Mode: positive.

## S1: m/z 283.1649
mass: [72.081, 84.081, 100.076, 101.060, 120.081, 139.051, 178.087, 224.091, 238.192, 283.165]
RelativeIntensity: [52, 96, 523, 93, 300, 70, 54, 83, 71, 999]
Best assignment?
The ion is C14H23N2O4+. This ion alone may not settle the call. (p = 0.91). Retention 2.1 min.
Annotated peaks: 283.165 C14H23N2O4+ (precursor) | 224.091 C11H14NO4+ (C3H9N lost) | 178.087 C10H12NO2+ (C4H11NO2 lost) | 139.051 C6H7N2O2+ (C8H16O2 lost) | 120.081 C8H10N+ (C6H13NO4 lost) | 101.060 C5H9O2+ (C9H14N2O2 lost) | 100.076 C5H10NO+ (C9H13NO3 lost) | 84.081 C5H10N+ (C9H13NO4 lost) | 72.081 C4H10N+

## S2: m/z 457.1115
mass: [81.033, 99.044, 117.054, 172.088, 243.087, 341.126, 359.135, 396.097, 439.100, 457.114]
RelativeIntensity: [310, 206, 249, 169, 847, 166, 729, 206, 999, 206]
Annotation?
Level 2: flavin mononucleotide | C17H21N4O9P | [M+H]+ | OC(Cn1c2nc(=O)[nH]c(=O)c-2nc2cc(C)c(C)cc21)C(O)C(O)COP(=O)(O)O. Retention 2.2 min.
Annotated peaks: 457.114 C17H22N4O9P+ (precursor) | 439.100 C17H20N4O8P+ (H2O lost) | 359.135 C17H19N4O5+ (H3PO4 lost) | 341.126 C15H22N2O5P+ (C2N2O4 lost) | 243.087 C12H11N4O2+ | 117.054 C5H9O3+ | 99.044 C5H7O2+ | 81.033 C5H5O+

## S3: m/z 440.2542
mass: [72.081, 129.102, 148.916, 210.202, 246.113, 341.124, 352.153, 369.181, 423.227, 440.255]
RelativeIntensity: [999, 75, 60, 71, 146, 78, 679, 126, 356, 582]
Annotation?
Ion C25H34N3O4+; neutral C25H33N3O4, RDBE 11; structure open. Retention 2.1 min.
Annotated peaks: 440.255 C25H34N3O4+ (precursor) | 423.227 C25H31N2O4+ (NH3 lost) | 369.181 C21H25N2O4+ (C4H9N lost) | 352.153 C21H22NO4+ (C4H12N2 lost) | 246.113 C14H16NO3+ (C11H18N2O lost) | 129.102 C6H13N2O+ | 72.081 C4H10N+

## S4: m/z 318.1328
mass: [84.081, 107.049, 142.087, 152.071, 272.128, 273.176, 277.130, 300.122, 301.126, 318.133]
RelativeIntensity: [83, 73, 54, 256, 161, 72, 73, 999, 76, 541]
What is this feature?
C17H20NO5+; most likely C17H19NO5 as [M+H]+. No structure assigned. (p = 0.89). Retention 2.2 min.
Annotated peaks: 318.133 C17H20NO5+ (precursor) | 300.122 C17H18NO4+ (H2O lost) | 272.128 C16H18NO3+ (CH2O2 lost) | 152.071 C8H10NO2+ (C9H10O3 lost) | 142.087 C7H12NO2+ (C10H8O3 lost) | 107.049 C7H7O+ | 84.081 C5H10N+

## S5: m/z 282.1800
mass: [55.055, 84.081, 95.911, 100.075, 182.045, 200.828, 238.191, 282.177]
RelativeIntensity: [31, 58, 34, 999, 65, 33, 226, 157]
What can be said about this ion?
The ion is C14H24N3O3+. (p = 0.98). Retention 2.0 min.
Annotated peaks: 238.191 C13H24N3O+ (CO2 lost) | 100.075 C5H10NO+ (C9H14N2O2 lost) | 84.081 C5H10N+ (C9H14N2O3 lost)

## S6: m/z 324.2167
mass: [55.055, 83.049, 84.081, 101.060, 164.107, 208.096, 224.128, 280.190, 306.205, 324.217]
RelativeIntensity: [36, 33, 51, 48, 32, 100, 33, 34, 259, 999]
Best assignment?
The ion is C18H30NO4+. (p = 0.99). Retention 2.2 min.
Annotated peaks: 324.217 C18H30NO4+ (precursor) | 306.205 C18H28NO3+ (H2O lost) | 280.190 C16H26NO3+ (C2H4O lost) | 224.128 C12H18NO3+ (C6H12O lost) | 208.096 C11H14NO3+ (C7H16O lost) | 164.107 C10H14NO+ (C8H16O3 lost) | 101.060 C5H9O2+ | 84.081 C5H10N+ | 83.049 C5H7O+ | 55.055 C4H7+

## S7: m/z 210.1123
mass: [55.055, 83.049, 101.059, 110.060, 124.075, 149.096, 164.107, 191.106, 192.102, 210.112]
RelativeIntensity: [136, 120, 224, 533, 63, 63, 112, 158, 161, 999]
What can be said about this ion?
The ion is C11H16NO3+. (p = 0.99). Retention 2.2 min.
Annotated peaks: 210.112 C11H16NO3+ (precursor) | 192.102 C11H14NO2+ (H2O lost) | 164.107 C10H14NO+ (CH2O2 lost) | 149.096 C10H13O+ (CH3NO2 lost) | 124.075 C7H10NO+ (C4H6O2 lost) | 110.060 C6H8NO+ (C5H8O2 lost) | 101.059 C5H9O2+ (C6H7NO lost) | 83.049 C5H7O+ (C6H9NO2 lost) | 55.055 C4H7+ (C7H9NO3 lost)

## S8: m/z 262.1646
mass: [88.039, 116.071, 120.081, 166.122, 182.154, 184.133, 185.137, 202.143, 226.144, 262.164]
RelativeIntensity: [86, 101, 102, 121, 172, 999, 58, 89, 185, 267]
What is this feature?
The ion is C12H24NO5+. (p = 1.00). Retention 2.2 min.
Annotated peaks: 262.164 C12H24NO5+ (precursor) | 226.144 C12H20NO3+ (2 H2O lost) | 202.143 C10H20NO3+ (C2H4O2 lost) | 184.133 C10H18NO2+ (C2H6O3 lost) | 182.154 C11H20NO+ (CH4O4 lost) | 166.122 C10H16NO+ (C2H8O4 lost) | 120.081 C8H10N+ (C4H14O5 lost) | 116.071 C5H10NO2+ (C7H14O3 lost) | 88.039 C3H6NO2+ (C9H18O3 lost)

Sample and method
Organism: Mus musculus
Acquired on: Q Exactive
Run details: method: C18 reverse phase, positive mode, Q Exactive; time: surgery; latitude and longitude as deposited: 42.06 N, 87.67 W; treatment: BBS (control); extract: methanol-water (1:1); sleep: ad libitum; material: stool; strain: C57BL/6N
Data set: ONR Primary - Stool
